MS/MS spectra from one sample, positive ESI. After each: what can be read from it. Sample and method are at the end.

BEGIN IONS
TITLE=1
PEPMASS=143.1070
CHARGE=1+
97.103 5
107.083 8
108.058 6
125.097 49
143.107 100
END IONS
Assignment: C8H15O2+; most likely C8H14O2 as [M+H]+. No structure assigned. Observed at 1.4 min.
Peak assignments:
  m/z 143.107 C8H15O2+ (precursor)
  m/z 125.097 C8H13O+ (H2O lost)
  m/z 97.103 C7H13+ (CH2O2 lost)
Structure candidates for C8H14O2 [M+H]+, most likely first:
  gamma-Octanolactone, CCCCC1CCC(=O)O1: 16%
  CCCC1CCCC(=O)O1: 8%
  something else: 76%

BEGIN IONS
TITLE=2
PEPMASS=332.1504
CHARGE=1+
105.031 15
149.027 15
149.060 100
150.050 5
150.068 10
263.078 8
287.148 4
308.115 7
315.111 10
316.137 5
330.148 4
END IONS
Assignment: C18H18O5, seen as [M+NH4]+; assigned to Diethylene glycol dibenzoate, O=C(OCCOCCOC(=O)c1ccccc1)c1ccccc1. Observed at 1.4 min.
Peak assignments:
  m/z 149.060 C9H9O2+ (*CCOC(=O)c1ccccc1)
Structure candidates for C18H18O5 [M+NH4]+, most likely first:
  Diethylene glycol dibenzoate, O=C(OCCOCCOC(=O)c1ccccc1)c1ccccc1: 94%
  something else: 6%

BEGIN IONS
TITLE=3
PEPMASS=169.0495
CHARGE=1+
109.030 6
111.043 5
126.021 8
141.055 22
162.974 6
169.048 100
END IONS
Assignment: C8H9O4+; most likely C8H8O4 as [M+H]+. No structure assigned. Observed at 1.9 min.
Peak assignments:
  m/z 141.055 C7H9O3+ (CO lost)
  m/z 111.043 C6H7O2+ (C2H2O2 lost)
  m/z 109.030 C6H5O2+ (C2H4O2 lost)
Structure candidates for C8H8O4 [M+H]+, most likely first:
  3-hydroxy-4-methoxy-6-oxocyclohexa-2,4-diene-1-carbaldehyde, COC1=CC(=O)C(C=O)C=C1O: 37%
  methyl 3-methyl-2,5-dioxocyclopent-3-ene-1-carboxylate, COC(=O)C1C(=O)C=C(C)C1=O: 4%
  something else: 59%

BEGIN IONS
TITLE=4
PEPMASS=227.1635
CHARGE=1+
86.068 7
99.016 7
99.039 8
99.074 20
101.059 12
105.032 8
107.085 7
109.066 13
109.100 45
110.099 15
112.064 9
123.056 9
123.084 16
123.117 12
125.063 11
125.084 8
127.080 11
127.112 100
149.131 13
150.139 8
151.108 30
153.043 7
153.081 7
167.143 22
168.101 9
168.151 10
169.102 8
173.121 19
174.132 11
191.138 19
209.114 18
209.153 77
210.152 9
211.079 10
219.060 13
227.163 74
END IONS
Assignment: The ion is C13H23O3+. Observed at 2.9 min.
Peak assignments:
  m/z 227.163 C13H23O3+ (precursor)
  m/z 209.153 C13H21O2+ (H2O lost)
  m/z 167.143 C11H19O+ (C2H4O2 lost)
  m/z 149.131 C11H17+ (C2H6O3 lost)
  m/z 127.112 C8H15O+ (C5H8O2 lost)
  m/z 123.117 C9H15+ (C4H8O3 lost)
  m/z 109.100 C8H13+ (C5H10O3 lost)
  m/z 109.066 C7H9O+ (C6H14O2 lost)
  m/z 107.085 C8H11+ (C5H12O3 lost)
  m/z 105.032 C7H5O+ (C6H18O2 lost)
  m/z 101.059 C5H9O2+ (C8H14O lost)

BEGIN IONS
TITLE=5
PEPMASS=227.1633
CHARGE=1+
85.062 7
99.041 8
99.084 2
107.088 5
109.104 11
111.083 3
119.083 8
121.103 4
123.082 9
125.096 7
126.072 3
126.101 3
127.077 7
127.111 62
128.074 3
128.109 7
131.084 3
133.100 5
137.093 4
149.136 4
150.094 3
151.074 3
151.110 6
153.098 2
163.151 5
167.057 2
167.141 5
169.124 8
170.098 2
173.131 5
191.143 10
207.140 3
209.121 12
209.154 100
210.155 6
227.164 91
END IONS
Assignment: C13H23O3+; most likely C13H22O3 as [M+H]+. No structure assigned. Observed at 3.0 min.
Peak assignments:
  m/z 227.164 C13H23O3+ (precursor)
  m/z 209.154 C13H21O2+ (H2O lost)
  m/z 191.143 C13H19O+ (2 H2O lost)
  m/z 173.131 C13H17+ (3 H2O lost)
  m/z 169.124 C10H17O2+ (C3H6O lost)
  m/z 133.100 C10H13+ (C3H10O3 lost)
  m/z 127.111 C8H15O+ (C5H8O2 lost)
  m/z 127.077 C7H11O2+ (C6H12O lost)
  m/z 125.096 C8H13O+ (C5H10O2 lost)
  m/z 123.082 C8H11O+ (C5H12O2 lost)

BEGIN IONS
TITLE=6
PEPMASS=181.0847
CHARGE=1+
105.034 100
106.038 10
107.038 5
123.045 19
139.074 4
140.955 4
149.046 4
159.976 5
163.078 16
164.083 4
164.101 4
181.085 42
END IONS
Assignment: C10H13O3+; most likely C10H12O3 as [M+H]+. No structure assigned. Observed at 3.4 min.
Peak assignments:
  m/z 181.085 C10H13O3+ (precursor)
  m/z 123.045 C7H7O2+ (C3H6O lost)
  m/z 105.034 C7H5O+ (C3H8O2 lost)
Structure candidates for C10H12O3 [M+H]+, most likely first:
  2-hydroxypropyl benzoate, CC(O)COC(=O)c1ccccc1: 11%
  3-hydroxypropyl benzoate, O=C(OCCCO)c1ccccc1: 7%
  something else: 82%

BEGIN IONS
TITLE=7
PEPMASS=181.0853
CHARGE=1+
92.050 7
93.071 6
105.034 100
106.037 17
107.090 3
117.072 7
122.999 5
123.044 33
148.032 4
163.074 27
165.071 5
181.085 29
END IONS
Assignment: C10H13O3+; most likely C10H12O3 as [M+H]+. No structure assigned. Likely class: Benzene and substituted derivatives. Observed at 3.4 min.
Peak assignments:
  m/z 181.085 C10H13O3+ (precursor)
  m/z 163.074 C10H11O2+ (H2O lost)
  m/z 123.044 C7H7O2+ (C3H6O lost)
  m/z 105.034 C7H5O+ (C3H8O2 lost)
  m/z 93.071 C7H9+ (C3H4O3 lost)
Structure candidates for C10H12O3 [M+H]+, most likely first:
  2-hydroxypropyl benzoate, CC(O)COC(=O)c1ccccc1: 28%
  1-hydroxypropan-2-yl benzoate, CC(CO)OC(=O)c1ccccc1: 16%
  3-hydroxypropyl benzoate, O=C(OCCCO)c1ccccc1: 5%
  something else: 51%

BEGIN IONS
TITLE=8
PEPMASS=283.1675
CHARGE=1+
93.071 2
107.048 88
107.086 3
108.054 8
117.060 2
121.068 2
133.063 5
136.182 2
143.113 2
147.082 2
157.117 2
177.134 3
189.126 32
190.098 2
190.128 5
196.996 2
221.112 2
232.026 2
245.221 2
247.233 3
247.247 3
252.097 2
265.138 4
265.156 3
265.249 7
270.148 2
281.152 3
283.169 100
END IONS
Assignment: The ion is C19H23O2+. Observed at 3.6 min.
Peak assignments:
  m/z 283.169 C19H23O2+ (precursor)
  m/z 189.126 C13H17O+ (C6H6O lost)
  m/z 133.063 C9H9O+ (C10H14O lost)
  m/z 107.048 C7H7O+ (C12H16O lost)
Structure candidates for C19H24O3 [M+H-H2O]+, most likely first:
  Centrolobol, Oc1ccc(CCCCC(O)CCc2ccc(O)cc2)cc1: 10%
  something else: 90%

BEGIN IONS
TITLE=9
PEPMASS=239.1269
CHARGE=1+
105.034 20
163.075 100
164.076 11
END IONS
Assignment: C13H19O4+; most likely C13H18O4 as [M+H]+. No structure assigned. Observed at 4.0 min.
Peak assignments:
  m/z 163.075 C10H11O2+ (C3H8O2 lost)
  m/z 105.034 C7H5O+ (C6H14O3 lost)
Structure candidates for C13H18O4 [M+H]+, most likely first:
  1-(2-hydroxypropoxy)propan-2-yl benzoate, CC(O)COCC(C)OC(=O)c1ccccc1: 30%
  3-(3-hydroxypropoxy)propyl benzoate, O=C(OCCCOCCCO)c1ccccc1: 12%
  2-(2-hydroxypropoxy)propyl benzoate, CC(O)COC(C)COC(=O)c1ccccc1: 6%
  1-(1-hydroxypropan-2-yloxy)propan-2-yl benzoate, CC(CO)OCC(C)OC(=O)c1ccccc1: 6%
  2-(1-hydroxypropan-2-yloxy)propyl benzoate, CC(CO)OC(C)COC(=O)c1ccccc1: 3%
  something else: 43%

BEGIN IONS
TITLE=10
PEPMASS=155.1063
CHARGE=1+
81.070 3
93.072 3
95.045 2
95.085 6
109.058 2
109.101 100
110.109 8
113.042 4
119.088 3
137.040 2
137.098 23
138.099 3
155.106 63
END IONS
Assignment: C9H15O2+; most likely C9H14O2 as [M+H]+. No structure assigned. Observed at 4.3 min.
Peak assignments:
  m/z 155.106 C9H15O2+ (precursor)
  m/z 137.098 C9H13O+ (H2O lost)
  m/z 109.101 C8H13+ (CH2O2 lost)
  m/z 95.085 C7H11+ (C2H4O2 lost)
Structure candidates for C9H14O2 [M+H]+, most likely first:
  2-nonen-4-olide, CCCCCC1C=CC(=O)O1: 43%
  2-butan-2-yl-2,3-dihydropyran-6-one, CCC(C)C1CC=CC(=O)O1: 5%
  2-butyl-3-methyl-2H-furan-5-one, CCCCC1OC(=O)C=C1C: 3%
  something else: 49%

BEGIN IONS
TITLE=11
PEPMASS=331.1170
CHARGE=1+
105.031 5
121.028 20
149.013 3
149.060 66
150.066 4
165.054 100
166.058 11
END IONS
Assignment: C18H19O6+; most likely C18H18O6 as [M+H]+. No structure assigned. Observed at 4.6 min.
Peak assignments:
  m/z 165.054 C9H9O3+ (C9H10O3 lost)
  m/z 149.060 C9H9O2+ (C9H10O4 lost)
  m/z 121.028 C7H5O2+
Structure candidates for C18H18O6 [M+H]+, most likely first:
  O=C(OCCOCCOC(=O)c1ccc(O)cc1)c1ccccc1 (in silico): 15%
  O=C(OCCOCCOC(=O)c1ccccc1O)c1ccccc1 (in silico): 3%
  something else: 82%

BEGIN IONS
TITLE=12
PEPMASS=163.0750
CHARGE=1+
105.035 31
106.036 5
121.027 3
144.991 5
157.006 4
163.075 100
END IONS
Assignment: The ion is C10H11O2+. Possibly formed in the source. Observed at 4.6 min.
Peak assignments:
  m/z 163.075 C10H11O2+ (precursor)
  m/z 121.027 C7H5O2+ (C3H6 lost)
  m/z 105.035 C7H5O+ (C3H6O lost)

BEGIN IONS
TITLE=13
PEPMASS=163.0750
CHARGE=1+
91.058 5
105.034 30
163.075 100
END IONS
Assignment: The ion is C10H11O2+. Possibly formed in the source. Observed at 4.6 min.
Peak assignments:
  m/z 163.075 C10H11O2+ (precursor)
  m/z 105.034 C7H5O+ (C3H6O lost)

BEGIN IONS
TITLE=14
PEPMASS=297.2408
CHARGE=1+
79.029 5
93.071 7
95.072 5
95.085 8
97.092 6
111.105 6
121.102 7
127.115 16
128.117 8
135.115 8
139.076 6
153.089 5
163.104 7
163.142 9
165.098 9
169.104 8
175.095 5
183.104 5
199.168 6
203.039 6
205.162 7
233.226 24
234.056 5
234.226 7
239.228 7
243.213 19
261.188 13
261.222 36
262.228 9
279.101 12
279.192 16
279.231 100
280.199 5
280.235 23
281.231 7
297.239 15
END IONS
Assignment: The ion is C18H33O3+. Observed at 4.9 min.
Peak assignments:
  m/z 279.231 C18H31O2+ (H2O lost)
  m/z 261.222 C18H29O+ (2 H2O lost)
  m/z 243.213 C18H27+ (3 H2O lost)
  m/z 233.226 C17H29+ (CH2O2 + H2O lost)
  m/z 199.168 C12H23O2+ (C6H10O lost)
  m/z 153.089 C9H13O2+ (C9H20O lost)
  m/z 139.076 C8H11O2+ (C10H22O lost)
  m/z 121.102 C9H13+ (C9H20O3 lost)
  m/z 95.085 C7H11+
  m/z 93.071 C7H9+

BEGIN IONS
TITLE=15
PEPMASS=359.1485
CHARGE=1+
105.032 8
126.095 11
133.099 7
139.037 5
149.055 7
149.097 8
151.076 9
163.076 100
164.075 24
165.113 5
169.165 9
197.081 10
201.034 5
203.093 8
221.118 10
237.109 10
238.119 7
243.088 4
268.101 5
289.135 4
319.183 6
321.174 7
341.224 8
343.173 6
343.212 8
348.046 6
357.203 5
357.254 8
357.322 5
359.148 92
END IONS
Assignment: C20H23O6+; most likely C20H22O6 as [M+H]+. No structure assigned. Observed at 5.0 min.
Peak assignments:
  m/z 359.148 C20H23O6+ (precursor)
  m/z 221.118 C13H17O3+ (C7H6O3 lost)
  m/z 203.093 C9H15O5+ (C11H8O lost)
  m/z 197.081 C10H13O4+ (C10H10O2 lost)
  m/z 163.076 C10H11O2+ (C10H12O4 lost)
  m/z 151.076 C9H11O2+
  m/z 149.097 C10H13O+
  m/z 139.037 C7H7O3+

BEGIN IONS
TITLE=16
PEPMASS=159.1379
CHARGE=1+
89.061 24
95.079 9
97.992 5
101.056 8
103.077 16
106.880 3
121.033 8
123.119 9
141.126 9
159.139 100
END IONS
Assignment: C9H19O2+; most likely C9H18O2 as [M+H]+. No structure assigned. Observed at 5.1 min.
Peak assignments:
  m/z 159.139 C9H19O2+ (precursor)
  m/z 141.126 C9H17O+ (H2O lost)
  m/z 103.077 C5H11O2+ (C4H8 lost)
Structure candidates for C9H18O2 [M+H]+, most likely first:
  Methyl n-octanoate, CCCCCCCC(=O)OC: 30%
  Perlargonic acid, CCCCCCCCC(=O)O: 7%
  Pentyl butyrate, CCCCCOC(=O)CCC: 5%
  something else: 58%

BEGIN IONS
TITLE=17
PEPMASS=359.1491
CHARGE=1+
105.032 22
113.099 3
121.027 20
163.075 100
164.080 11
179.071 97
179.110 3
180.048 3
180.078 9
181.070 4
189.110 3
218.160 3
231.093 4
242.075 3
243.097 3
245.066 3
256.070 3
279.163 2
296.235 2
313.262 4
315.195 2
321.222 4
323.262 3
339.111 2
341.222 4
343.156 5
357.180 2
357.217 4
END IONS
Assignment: C20H23O6+; most likely C20H22O6 as [M+H]+. No structure assigned. Observed at 5.3 min.
Peak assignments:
  m/z 179.071 C10H11O3+ (C10H12O3 lost)
  m/z 163.075 C10H11O2+ (C10H12O4 lost)
  m/z 121.027 C7H5O2+
  m/z 105.032 C7H5O+

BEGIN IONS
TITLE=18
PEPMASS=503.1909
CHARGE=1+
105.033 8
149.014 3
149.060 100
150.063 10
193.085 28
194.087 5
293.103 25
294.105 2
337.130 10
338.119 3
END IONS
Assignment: C26H31O10+; most likely C26H30O10 as [M+H]+. No structure assigned. Observed at 5.6 min.
Peak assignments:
  m/z 337.130 C17H21O7+ (C9H10O3 lost)
  m/z 293.103 C15H17O6+
  m/z 193.085 C11H13O3+
  m/z 149.060 C9H9O2+
  m/z 105.033 C7H5O+
Structure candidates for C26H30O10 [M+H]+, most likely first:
  O=C(CCC(=O)OCCOCCOC(=O)c1ccccc1)OCCOCCOC(=O)c1ccccc1 (in silico): 22%
  something else: 78%

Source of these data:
Organism or sample type: Homo sapiens
Mass spectrometer: maXis
Clinical group: deceased
Extract: 80% methanol
Method: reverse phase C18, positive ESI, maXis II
Material: skin swab
Treatment: decomposition of donor body outdoors
Data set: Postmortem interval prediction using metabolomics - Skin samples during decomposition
